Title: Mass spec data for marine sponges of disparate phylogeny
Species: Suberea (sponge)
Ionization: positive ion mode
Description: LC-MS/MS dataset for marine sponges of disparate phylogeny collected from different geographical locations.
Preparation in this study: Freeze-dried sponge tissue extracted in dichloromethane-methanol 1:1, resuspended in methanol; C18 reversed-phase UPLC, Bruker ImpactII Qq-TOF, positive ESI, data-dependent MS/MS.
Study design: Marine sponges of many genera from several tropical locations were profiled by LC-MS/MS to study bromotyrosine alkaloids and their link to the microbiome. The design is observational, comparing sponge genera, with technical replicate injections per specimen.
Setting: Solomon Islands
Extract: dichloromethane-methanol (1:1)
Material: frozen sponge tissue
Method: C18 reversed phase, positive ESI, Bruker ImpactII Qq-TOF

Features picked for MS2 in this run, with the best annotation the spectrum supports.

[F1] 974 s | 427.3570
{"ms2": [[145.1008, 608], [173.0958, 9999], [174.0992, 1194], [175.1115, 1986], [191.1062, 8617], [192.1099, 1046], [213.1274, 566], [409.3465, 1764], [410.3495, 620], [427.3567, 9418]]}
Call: Level 3: related to the [M+H-H2O]+ ion of Ergosterol peroxide, CC(C)C(C)C=CC(C)C1CCC2C1(C)CCC1C23C=CC2(CC(O)CCC12C)OO3, with +CH4 (+16.0313 Da). Ion formula C29H47O2+. The link is tentative.
Assigned peaks: 427.3567: C29H47O2+ (precursor) | 409.3465: C29H45O+ (H2O lost) | 213.1274: C15H17O+ | 191.1062: C12H15O2+ | 175.1115: C12H15O+ | 173.0958: C12H13O+ | 145.1008: C11H13+

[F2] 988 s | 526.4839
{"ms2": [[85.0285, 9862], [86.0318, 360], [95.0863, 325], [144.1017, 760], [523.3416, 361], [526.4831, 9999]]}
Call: Ion formula C32H64NO4+; adduct and structure open. Class: Fatty Acyls.
Assigned peaks: 526.4831: C32H64NO4+ (precursor) | 144.1017: C7H14NO2+ | 85.0285: C4H5O2+

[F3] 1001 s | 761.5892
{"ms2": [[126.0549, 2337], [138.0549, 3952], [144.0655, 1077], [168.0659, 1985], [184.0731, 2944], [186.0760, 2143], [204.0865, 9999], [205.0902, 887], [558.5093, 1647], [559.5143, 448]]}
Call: Ion C41H81N2O10+, likely [M+H]+ of C41H80N2O10; structure open. Class: Organooxygen compounds.
Structure candidates for C41H80N2O10 [M+H]+, most likely first: CCCCCCCCCCCCCCC(O)C(=O)NC(COC1OC(CO)C(O)C(O)C1NC(C)=O)C(O)C(O)CCCCCCCCCCC(C)C (in silico) (0.18) | none of these (0.82)
Assigned peaks: 558.5093: C33H68NO5+ | 204.0865: C8H14NO5+ | 186.0760: C8H12NO4+ | 184.0731: C9H12O4+• | 168.0659: C8H10NO3+ | 144.0655: C6H10NO3+ | 138.0549: C7H8NO2+ | 126.0549: C6H8NO2+

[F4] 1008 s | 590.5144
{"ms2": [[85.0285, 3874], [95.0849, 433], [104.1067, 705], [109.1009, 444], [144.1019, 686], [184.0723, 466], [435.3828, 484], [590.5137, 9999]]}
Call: Formula only (level 4): ion C37H68NO4+; adduct uncertain.
Assigned peaks: 590.5137: C37H68NO4+ (precursor) | 435.3828: C28H51O3+ | 184.0723: C9H12O4+• | 109.1009: C8H13+ | 95.0849: C7H11+ | 85.0285: C4H5O2+

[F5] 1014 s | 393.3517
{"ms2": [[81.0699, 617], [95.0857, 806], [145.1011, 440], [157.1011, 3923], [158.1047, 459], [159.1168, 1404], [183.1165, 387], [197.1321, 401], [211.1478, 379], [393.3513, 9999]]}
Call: Ion formula C29H45+; adduct and structure open. This ion alone may not settle the call.
Assigned peaks: 393.3513: C29H45+ (precursor) | 211.1478: C16H19+ | 197.1321: C15H17+ | 183.1165: C14H15+ | 159.1168: C12H15+ | 157.1011: C12H13+ | 145.1011: C11H13+ | 95.0857: C7H11+ | 81.0699: C6H9+

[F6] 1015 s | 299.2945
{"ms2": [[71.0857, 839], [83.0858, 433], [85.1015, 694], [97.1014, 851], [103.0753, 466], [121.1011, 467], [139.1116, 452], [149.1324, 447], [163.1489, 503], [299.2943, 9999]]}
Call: Ion C19H39O2+, likely [M+H]+ of C19H38O2; structure open. Class: Fatty Acyls.
Structure candidates for C19H38O2 [M+H]+, most likely first: Methyl stearate, CCCCCCCCCCCCCCCCCC(=O)OC (0.44) | none of these (0.56)
Assigned peaks: 299.2943: C19H39O2+ (precursor) | 163.1489: C12H19+ | 149.1324: C11H17+ | 139.1116: C9H15O+ | 121.1011: C9H13+ | 103.0753: C5H11O2+ | 97.1014: C7H13+ | 85.1015: C6H13+ | 83.0858: C6H11+ | 71.0857: C5H11+

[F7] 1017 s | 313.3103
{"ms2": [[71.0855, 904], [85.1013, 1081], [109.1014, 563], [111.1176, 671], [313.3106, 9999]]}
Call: Ion C20H41O2+, likely [M+H]+ of C20H40O2; structure open.
Structure candidates for C20H40O2 [M+H]+, most likely first: Methyl nonadecanoate, CCCCCCCCCCCCCCCCCCC(=O)OC (0.43) | eicosanoate, CCCCCCCCCCCCCCCCCCCC(=O)O (0.08) | Octadecyl acetate, CCCCCCCCCCCCCCCCCCOC(C)=O (0.05) | none of these (0.44)
Assigned peaks: 313.3106: C20H41O2+ (precursor) | 111.1176: C8H15+ | 109.1014: C8H13+ | 85.1013: C6H13+ | 71.0855: C5H11+

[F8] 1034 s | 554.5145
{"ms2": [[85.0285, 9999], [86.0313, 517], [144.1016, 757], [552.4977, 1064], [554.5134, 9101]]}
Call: Ion formula C34H68NO4+; adduct and structure open. Class: Fatty Acyls.
Assigned peaks: 554.5134: C34H68NO4+ (precursor) | 144.1016: C7H14NO2+ | 85.0285: C4H5O2+
